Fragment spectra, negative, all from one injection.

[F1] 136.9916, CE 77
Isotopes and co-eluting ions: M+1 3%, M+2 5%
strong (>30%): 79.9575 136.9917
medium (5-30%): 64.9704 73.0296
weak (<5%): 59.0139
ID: C3H5O4S-; most likely C3H6O4S as [M-H]-. No structure assigned. Observed at 2.8 min.
Peak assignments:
59.0139 = C2H3O2-
64.9704 = HO2S-
73.0296 = C3H5O2-
136.9917 = precursor
Ranked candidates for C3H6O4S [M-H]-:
2-oxopropane-1-sulfonic acid, CC(=O)CS(=O)(=O)O (0.12)
oxiran-2-ylmethanesulfonic acid, O=S(=O)(O)CC1CO1 (0.04)
not listed (0.84)

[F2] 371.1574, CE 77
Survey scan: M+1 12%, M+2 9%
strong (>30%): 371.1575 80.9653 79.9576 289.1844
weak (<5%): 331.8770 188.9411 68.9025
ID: Composition C15H31O6S2-; not identified further. Observed at 2.9 min.
Peak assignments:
80.9653 = HO3S-
289.1844 = C15H29O3S-
371.1575 = precursor

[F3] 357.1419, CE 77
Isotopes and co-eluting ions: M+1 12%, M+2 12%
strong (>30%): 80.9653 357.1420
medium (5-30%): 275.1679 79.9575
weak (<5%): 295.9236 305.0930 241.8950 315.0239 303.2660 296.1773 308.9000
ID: Composition C14H29O6S2-; not identified further. Observed at 3.2 min.
Peak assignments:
80.9653 = HO3S-
357.1420 = precursor

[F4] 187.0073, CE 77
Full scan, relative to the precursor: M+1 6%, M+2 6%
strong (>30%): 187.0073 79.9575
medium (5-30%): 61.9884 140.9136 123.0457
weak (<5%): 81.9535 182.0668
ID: Composition C7H7O4S-; not identified further. Observed at 3.2 min.
Peak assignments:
123.0457 = C7H7O2-
187.0073 = precursor

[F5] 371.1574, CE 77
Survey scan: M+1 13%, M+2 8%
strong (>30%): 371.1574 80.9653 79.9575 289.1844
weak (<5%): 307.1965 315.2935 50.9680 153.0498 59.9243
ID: Composition C15H31O6S2-; not identified further. Observed at 3.3 min.
Peak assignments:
80.9653 = HO3S-
289.1844 = C15H29O3S-
371.1574 = precursor

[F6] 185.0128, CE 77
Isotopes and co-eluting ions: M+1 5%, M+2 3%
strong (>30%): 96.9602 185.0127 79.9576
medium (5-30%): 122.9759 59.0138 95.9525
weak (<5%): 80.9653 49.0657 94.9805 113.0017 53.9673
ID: C4H9O6S-; most likely C4H10O6S as [M-H]-. No structure assigned. Observed at 3.7 min.
Peak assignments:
59.0138 = C2H3O2-
96.9602 = HO4S-
122.9759 = C2H3O4S-
185.0127 = precursor
Ranked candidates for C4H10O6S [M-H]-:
2-(2-hydroxyethoxy)ethyl hydrogen sulfate, O=S(=O)(O)OCCOCCO (in silico) (0.20)
not listed (0.80)

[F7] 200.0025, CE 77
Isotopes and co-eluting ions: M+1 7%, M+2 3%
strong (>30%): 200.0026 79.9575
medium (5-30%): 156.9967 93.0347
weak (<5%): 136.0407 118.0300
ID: Composition C7H6NO4S-; not identified further. Observed at 3.7 min.
Peak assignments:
93.0347 = C6H5O-
118.0300 = C7H4NO-
136.0407 = C7H6NO2-
156.9967 = C6H5O3S-
200.0026 = precursor

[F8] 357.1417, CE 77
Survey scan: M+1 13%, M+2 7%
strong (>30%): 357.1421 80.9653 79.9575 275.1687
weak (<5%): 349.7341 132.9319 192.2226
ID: Composition C14H29O6S2-; not identified further. Observed at 3.9 min.
Peak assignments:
80.9653 = HO3S-
275.1687 = C14H27O3S-
357.1421 = precursor

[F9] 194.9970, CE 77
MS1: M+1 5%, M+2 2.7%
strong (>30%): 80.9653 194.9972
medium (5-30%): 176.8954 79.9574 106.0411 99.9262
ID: Best formula C5H8O6S as [M-H]-; not identified further. Observed at 4.2 min.
Peak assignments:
80.9653 = HO3S-
194.9972 = precursor

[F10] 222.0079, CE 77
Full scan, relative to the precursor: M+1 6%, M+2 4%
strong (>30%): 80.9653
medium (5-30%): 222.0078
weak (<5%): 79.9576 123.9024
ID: C6H8NO6S-; most likely C6H9NO6S as [M-H]-. No structure assigned. Observed at 4.3 min.
Peak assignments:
80.9653 = HO3S-
222.0078 = precursor

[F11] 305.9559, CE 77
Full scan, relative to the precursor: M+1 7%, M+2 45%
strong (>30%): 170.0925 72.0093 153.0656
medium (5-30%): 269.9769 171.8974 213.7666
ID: No confident match or formula. Observed at 5.1 min.

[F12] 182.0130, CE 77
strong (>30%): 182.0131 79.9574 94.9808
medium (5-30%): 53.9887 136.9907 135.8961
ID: C4H8NO5S-; most likely C4H9NO5S as [M-H]-. No structure assigned. Class: Organic sulfonic acids and derivatives. Observed at 5.2 min.
Peak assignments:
94.9808 = CH3O3S-
136.9907 = C3H5O4S-
182.0131 = precursor

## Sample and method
Source: Escherichia coli
Mass spectrometer: Thermo Orbitrap Exploris 240
Material: bacterial cell pellet
Strain: clinical isolate
Time: 0 h
Treatment: untreated growth control
Project: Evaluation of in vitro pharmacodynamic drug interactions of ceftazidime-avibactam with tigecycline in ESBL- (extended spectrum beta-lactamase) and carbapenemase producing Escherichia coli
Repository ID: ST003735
